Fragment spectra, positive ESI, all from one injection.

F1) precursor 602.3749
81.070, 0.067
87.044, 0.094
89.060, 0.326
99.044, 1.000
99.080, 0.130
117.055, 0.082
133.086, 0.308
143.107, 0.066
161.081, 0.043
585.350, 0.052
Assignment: Ion C27H56NO13+, likely [M+NH4]+ of C27H52O13; structure open. (p = 0.97). It comes off at 6.6 min.
Peaks:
585.350 = C27H53O13+ loss of NH3
161.081 = C7H13O4+
143.107 = C8H15O2+
133.086 = C6H13O3+
117.055 = C5H9O3+
99.080 = C6H11O+
99.044 = C5H7O2+
89.060 = C4H9O2+
87.044 = C4H7O2+
81.070 = C6H9+

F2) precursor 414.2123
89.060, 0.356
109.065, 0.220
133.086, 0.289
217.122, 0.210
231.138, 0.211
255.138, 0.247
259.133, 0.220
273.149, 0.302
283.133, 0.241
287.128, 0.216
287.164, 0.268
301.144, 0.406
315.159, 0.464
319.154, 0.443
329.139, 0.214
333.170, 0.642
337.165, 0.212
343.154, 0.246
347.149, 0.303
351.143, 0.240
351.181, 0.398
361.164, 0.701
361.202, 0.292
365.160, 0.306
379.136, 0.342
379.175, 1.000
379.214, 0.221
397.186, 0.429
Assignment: Ion C20H32NO8+, likely [M+NH4]+ of C20H28O8; structure open. (p = 0.93). It comes off at 6.6 min.
Peaks:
397.186 = C20H29O8+ loss of NH3
379.175 = C20H27O7+ loss of H2O + NH3
365.160 = C19H25O7+ loss of CH7NO
361.164 = C20H25O6+ loss of 2 H2O + NH3
351.181 = C19H27O6+ loss of CH5NO2
351.143 = C18H23O7+ loss of C2H9NO
347.149 = C19H23O6+ loss of CH9NO2
343.154 = C20H23O5+ loss of H9NO3
337.165 = C18H25O6+ loss of C2H7NO2
333.170 = C19H25O5+ loss of CH7NO3
329.139 = C19H21O5+ loss of CH11NO3
319.154 = C18H23O5+ loss of C2H9NO3
315.159 = C19H23O4+ loss of CH9NO4
301.144 = C18H21O4+
287.164 = C18H23O3+
287.128 = C17H19O4+
283.133 = C18H19O3+
273.149 = C17H21O3+
255.138 = C17H19O2+
231.138 = C15H19O2+
217.122 = C14H17O2+
133.086 = C6H13O3+
109.065 = C7H9O+
89.060 = C4H9O2+

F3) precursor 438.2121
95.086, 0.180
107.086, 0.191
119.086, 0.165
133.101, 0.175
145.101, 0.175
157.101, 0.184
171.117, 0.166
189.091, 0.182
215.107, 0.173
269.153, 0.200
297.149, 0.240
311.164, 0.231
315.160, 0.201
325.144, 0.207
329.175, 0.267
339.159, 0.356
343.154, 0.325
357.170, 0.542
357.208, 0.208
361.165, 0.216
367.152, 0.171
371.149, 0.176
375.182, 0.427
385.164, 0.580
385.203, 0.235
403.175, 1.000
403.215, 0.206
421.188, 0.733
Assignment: Ion C22H32NO8+, likely [M+NH4]+ of C22H28O8; structure open. (p = 0.97). It comes off at 6.6 min.
Peaks:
403.175 = C22H27O7+ loss of H2O + NH3
385.164 = C22H25O6+ loss of 2 H2O + NH3
371.149 = C21H23O6+ loss of CH9NO2
361.165 = C20H25O6+ loss of C2H7NO2
357.170 = C21H25O5+ loss of CH7NO3
343.154 = C20H23O5+ loss of C2H9NO3
339.159 = C21H23O4+ loss of CH9NO4
329.175 = C20H25O4+
325.144 = C20H21O4+
315.160 = C19H23O4+
311.164 = C20H23O3+
297.149 = C19H21O3+
269.153 = C18H21O2+
215.107 = C14H15O2+
189.091 = C12H13O2+
171.117 = C13H15+
157.101 = C12H13+
145.101 = C11H13+
133.101 = C10H13+
119.086 = C9H11+
107.086 = C8H11+
95.086 = C7H11+

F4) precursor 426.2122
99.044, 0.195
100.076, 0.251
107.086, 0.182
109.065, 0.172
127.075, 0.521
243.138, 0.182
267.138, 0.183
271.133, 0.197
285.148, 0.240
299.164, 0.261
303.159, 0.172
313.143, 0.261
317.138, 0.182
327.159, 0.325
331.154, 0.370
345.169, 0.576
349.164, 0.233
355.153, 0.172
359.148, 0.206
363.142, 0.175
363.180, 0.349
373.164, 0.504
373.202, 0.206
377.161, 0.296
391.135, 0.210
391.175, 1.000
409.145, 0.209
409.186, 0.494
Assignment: The ion is C21H32NO8+. (p = 1.00). It comes off at 6.7 min.
Peaks:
409.186 = C21H29O8+ loss of NH3
391.175 = C21H27O7+ loss of H2O + NH3
373.164 = C21H25O6+ loss of 2 H2O + NH3
363.180 = C20H27O6+ loss of CH5NO2
359.148 = C20H23O6+ loss of CH9NO2
355.153 = C21H23O5+ loss of H9NO3
349.164 = C19H25O6+ loss of C2H7NO2
345.169 = C20H25O5+ loss of CH7NO3
331.154 = C19H23O5+ loss of C2H9NO3
327.159 = C20H23O4+ loss of CH9NO4
317.138 = C18H21O5+
313.143 = C19H21O4+
303.159 = C18H23O4+
299.164 = C19H23O3+
285.148 = C18H21O3+
267.138 = C18H19O2+
243.138 = C16H19O2+
127.075 = C7H11O2+
109.065 = C7H9O+
107.086 = C8H11+
99.044 = C5H7O2+

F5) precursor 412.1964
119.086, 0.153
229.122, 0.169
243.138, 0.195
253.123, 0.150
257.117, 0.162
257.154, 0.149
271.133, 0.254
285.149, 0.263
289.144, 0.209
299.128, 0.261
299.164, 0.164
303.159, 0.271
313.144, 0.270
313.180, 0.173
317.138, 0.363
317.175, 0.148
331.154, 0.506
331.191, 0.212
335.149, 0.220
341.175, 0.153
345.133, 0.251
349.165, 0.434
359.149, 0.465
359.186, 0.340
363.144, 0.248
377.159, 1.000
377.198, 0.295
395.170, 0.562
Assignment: Ion C20H30NO8+, likely [M+NH4]+ of C20H26O8; structure open. (p = 0.96). It comes off at 6.6 min.
Peaks:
395.170 = C20H27O8+ loss of NH3
377.159 = C20H25O7+ loss of H2O + NH3
363.144 = C19H23O7+ loss of CH7NO
359.149 = C20H23O6+ loss of 2 H2O + NH3
349.165 = C19H25O6+ loss of CH5NO2
345.133 = C19H21O6+ loss of CH9NO2
335.149 = C18H23O6+ loss of C2H7NO2
331.154 = C19H23O5+ loss of CH7NO3
317.175 = C19H25O4+ loss of CH5NO4
317.138 = C18H21O5+ loss of C2H9NO3
313.144 = C19H21O4+ loss of CH9NO4
303.159 = C18H23O4+
299.164 = C19H23O3+
299.128 = C18H19O4+
289.144 = C17H21O4+
285.149 = C18H21O3+
271.133 = C17H19O3+
257.154 = C17H21O2+
253.123 = C17H17O2+
243.138 = C16H19O2+
229.122 = C15H17O2+
119.086 = C9H11+

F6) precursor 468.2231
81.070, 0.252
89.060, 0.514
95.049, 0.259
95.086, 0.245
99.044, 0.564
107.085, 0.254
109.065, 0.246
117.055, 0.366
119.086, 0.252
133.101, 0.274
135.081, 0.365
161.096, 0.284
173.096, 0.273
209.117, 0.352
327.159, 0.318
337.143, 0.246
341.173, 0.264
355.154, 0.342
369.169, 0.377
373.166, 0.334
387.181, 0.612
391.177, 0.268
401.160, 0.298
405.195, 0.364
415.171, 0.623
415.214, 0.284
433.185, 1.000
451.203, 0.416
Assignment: Ion C23H34NO9+, likely [M+NH4]+ of C23H30O9; structure open. (p = 0.90). It comes off at 6.6 min.
Peaks:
433.185 = C23H29O8+ loss of H2O + NH3
401.160 = C22H25O7+ loss of CH9NO2
387.181 = C22H27O6+ loss of CH7NO3
373.166 = C21H25O6+ loss of C2H9NO3
369.169 = C22H25O5+ loss of CH9NO4
355.154 = C21H23O5+
337.143 = C21H21O4+
327.159 = C20H23O4+
209.117 = C12H17O3+
173.096 = C12H13O+
161.096 = C11H13O+
135.081 = C9H11O+
133.101 = C10H13+
119.086 = C9H11+
117.055 = C5H9O3+
109.065 = C7H9O+
107.085 = C8H11+
99.044 = C5H7O2+
95.086 = C7H11+
95.049 = C6H7O+
89.060 = C4H9O2+
81.070 = C6H9+

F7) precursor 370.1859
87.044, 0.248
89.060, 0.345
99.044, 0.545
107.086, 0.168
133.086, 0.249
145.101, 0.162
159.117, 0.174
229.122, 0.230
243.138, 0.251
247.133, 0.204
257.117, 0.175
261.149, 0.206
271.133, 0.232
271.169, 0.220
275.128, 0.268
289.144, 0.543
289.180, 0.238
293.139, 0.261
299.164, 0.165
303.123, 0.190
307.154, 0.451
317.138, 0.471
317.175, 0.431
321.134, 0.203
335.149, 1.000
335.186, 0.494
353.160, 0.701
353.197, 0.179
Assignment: Ion C18H28NO7+, likely [M+NH4]+ of C18H24O7; structure open. (p = 0.97). It comes off at 6.6 min.
Peaks:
353.160 = C18H25O7+ loss of NH3
335.149 = C18H23O6+ loss of H2O + NH3
321.134 = C17H21O6+ loss of CH7NO
317.138 = C18H21O5+ loss of 2 H2O + NH3
307.154 = C17H23O5+ loss of CH5NO2
303.123 = C17H19O5+ loss of CH9NO2
293.139 = C16H21O5+ loss of C2H7NO2
289.144 = C17H21O4+ loss of CH7NO3
275.128 = C16H19O4+ loss of C2H9NO3
271.133 = C17H19O3+ loss of CH9NO4
261.149 = C16H21O3+
257.117 = C16H17O3+
247.133 = C15H19O3+
243.138 = C16H19O2+
229.122 = C15H17O2+
159.117 = C12H15+
145.101 = C11H13+
133.086 = C6H13O3+
107.086 = C8H11+
99.044 = C5H7O2+
89.060 = C4H9O2+
87.044 = C4H7O2+

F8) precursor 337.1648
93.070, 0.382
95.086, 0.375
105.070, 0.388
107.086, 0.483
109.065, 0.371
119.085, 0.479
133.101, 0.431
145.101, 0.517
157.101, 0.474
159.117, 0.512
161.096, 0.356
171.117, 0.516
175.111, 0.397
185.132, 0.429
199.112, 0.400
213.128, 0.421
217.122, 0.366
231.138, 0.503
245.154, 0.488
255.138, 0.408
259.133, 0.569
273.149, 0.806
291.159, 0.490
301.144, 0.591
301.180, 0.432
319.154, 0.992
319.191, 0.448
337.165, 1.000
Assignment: The ion is C18H25O6+. (p = 1.00). It comes off at 6.6 min.
Peaks:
337.165 = C18H25O6+ precursor
319.154 = C18H23O5+ loss of H2O
301.144 = C18H21O4+ loss of 2 H2O
291.159 = C17H23O4+ loss of CH2O2
273.149 = C17H21O3+ loss of CH2O2 + H2O
259.133 = C16H19O3+ loss of C2H6O3
255.138 = C17H19O2+ loss of CH6O4
245.154 = C16H21O2+ loss of C2H4O4
231.138 = C15H19O2+
217.122 = C14H17O2+
213.128 = C15H17O+
199.112 = C14H15O+
185.132 = C14H17+
175.111 = C12H15O+
171.117 = C13H15+
161.096 = C11H13O+
159.117 = C12H15+
157.101 = C12H13+
145.101 = C11H13+
133.101 = C10H13+
119.085 = C9H11+
109.065 = C7H9O+
107.086 = C8H11+
105.070 = C8H9+
95.086 = C7H11+
93.070 = C7H9+

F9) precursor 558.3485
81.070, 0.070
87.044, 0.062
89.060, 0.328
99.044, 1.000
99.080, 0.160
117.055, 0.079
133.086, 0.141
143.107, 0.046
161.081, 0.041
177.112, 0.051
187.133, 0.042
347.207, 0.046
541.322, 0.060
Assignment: Ion C25H52NO12+, likely [M+NH4]+ of C25H48O12; structure open. (p = 0.97). It comes off at 6.6 min.
Peaks:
541.322 = C25H49O12+ loss of NH3
187.133 = C10H19O3+
177.112 = C8H17O4+
161.081 = C7H13O4+
143.107 = C8H15O2+
133.086 = C6H13O3+
117.055 = C5H9O3+
99.080 = C6H11O+
99.044 = C5H7O2+
89.060 = C4H9O2+
87.044 = C4H7O2+
81.070 = C6H9+

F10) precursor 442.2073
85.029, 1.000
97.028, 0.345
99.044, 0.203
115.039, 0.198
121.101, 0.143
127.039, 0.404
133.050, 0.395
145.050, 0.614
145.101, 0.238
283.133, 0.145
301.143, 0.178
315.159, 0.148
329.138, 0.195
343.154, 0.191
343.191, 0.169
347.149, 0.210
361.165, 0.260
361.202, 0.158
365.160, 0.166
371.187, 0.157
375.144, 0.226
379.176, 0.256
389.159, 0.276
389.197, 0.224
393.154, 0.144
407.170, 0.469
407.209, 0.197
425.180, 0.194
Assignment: Ion C21H32NO9+, likely [M+NH4]+ of C21H28O9; structure open. (p = 0.95). It comes off at 6.6 min.
Peaks:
425.180 = C21H29O9+ loss of NH3
407.170 = C21H27O8+ loss of H2O + NH3
393.154 = C20H25O8+ loss of CH7NO
389.159 = C21H25O7+ loss of 2 H2O + NH3
379.176 = C20H27O7+ loss of CH5NO2
375.144 = C20H23O7+ loss of CH9NO2
365.160 = C19H25O7+ loss of C2H7NO2
361.165 = C20H25O6+ loss of CH7NO3
347.149 = C19H23O6+ loss of C2H9NO3
343.154 = C20H23O5+ loss of CH9NO4
329.138 = C19H21O5+
315.159 = C19H23O4+
301.143 = C18H21O4+
283.133 = C18H19O3+
145.101 = C11H13+
145.050 = C6H9O4+
133.050 = C5H9O4+
127.039 = C6H7O3+
121.101 = C9H13+
115.039 = C5H7O3+
99.044 = C5H7O2+
97.028 = C5H5O2+
85.029 = C4H5O2+

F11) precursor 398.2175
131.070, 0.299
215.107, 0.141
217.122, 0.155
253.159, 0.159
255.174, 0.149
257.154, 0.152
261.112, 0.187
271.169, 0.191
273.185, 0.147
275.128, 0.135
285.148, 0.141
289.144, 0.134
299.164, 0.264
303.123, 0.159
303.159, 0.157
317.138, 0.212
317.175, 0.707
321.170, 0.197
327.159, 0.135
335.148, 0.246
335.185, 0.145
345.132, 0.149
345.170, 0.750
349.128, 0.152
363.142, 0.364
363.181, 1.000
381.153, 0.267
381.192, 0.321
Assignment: Ion C20H32NO7+, likely [M+NH4]+ of C20H28O7; structure open. (p = 0.98). It comes off at 6.6 min.
Peaks:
381.192 = C20H29O7+ loss of NH3
363.181 = C20H27O6+ loss of H2O + NH3
345.170 = C20H25O5+ loss of 2 H2O + NH3
335.185 = C19H27O5+ loss of CH5NO2
335.148 = C18H23O6+ loss of C2H9NO
327.159 = C20H23O4+ loss of H9NO3
321.170 = C18H25O5+ loss of C2H7NO2
317.175 = C19H25O4+ loss of CH7NO3
317.138 = C18H21O5+ loss of C2H11NO2
303.159 = C18H23O4+ loss of C2H9NO3
303.123 = C17H19O5+ loss of C3H13NO2
299.164 = C19H23O3+ loss of CH9NO4
289.144 = C17H21O4+
285.148 = C18H21O3+
273.185 = C18H25O2+
271.169 = C18H23O2+
257.154 = C17H21O2+
255.174 = C18H23O+
253.159 = C18H21O+
217.122 = C14H17O2+
215.107 = C14H15O2+
131.070 = C6H11O3+

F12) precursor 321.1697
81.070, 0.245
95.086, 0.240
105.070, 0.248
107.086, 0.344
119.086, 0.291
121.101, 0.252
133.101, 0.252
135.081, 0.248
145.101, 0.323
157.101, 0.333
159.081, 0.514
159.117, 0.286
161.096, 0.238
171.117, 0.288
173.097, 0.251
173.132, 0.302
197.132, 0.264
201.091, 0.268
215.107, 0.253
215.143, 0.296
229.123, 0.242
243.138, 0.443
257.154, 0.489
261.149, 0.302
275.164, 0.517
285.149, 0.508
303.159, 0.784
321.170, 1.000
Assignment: The ion is C18H25O5+. (p = 1.00). It comes off at 6.6 min.
Peaks:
321.170 = C18H25O5+ precursor
303.159 = C18H23O4+ loss of H2O
285.149 = C18H21O3+ loss of 2 H2O
275.164 = C17H23O3+ loss of CH2O2
261.149 = C16H21O3+ loss of C2H4O2
257.154 = C17H21O2+ loss of CH2O2 + H2O
243.138 = C16H19O2+ loss of C2H6O3
229.123 = C15H17O2+ loss of C3H8O3
215.143 = C15H19O+
215.107 = C14H15O2+
201.091 = C13H13O2+
197.132 = C15H17+
173.132 = C13H17+
173.097 = C12H13O+
171.117 = C13H15+
161.096 = C11H13O+
159.117 = C12H15+
159.081 = C11H11O+
157.101 = C12H13+
145.101 = C11H13+
135.081 = C9H11O+
133.101 = C10H13+
121.101 = C9H13+
119.086 = C9H11+
107.086 = C8H11+
105.070 = C8H9+
95.086 = C7H11+
81.070 = C6H9+

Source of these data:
Source given for the study: environmental samples
Acquired on: Q Exactive
Study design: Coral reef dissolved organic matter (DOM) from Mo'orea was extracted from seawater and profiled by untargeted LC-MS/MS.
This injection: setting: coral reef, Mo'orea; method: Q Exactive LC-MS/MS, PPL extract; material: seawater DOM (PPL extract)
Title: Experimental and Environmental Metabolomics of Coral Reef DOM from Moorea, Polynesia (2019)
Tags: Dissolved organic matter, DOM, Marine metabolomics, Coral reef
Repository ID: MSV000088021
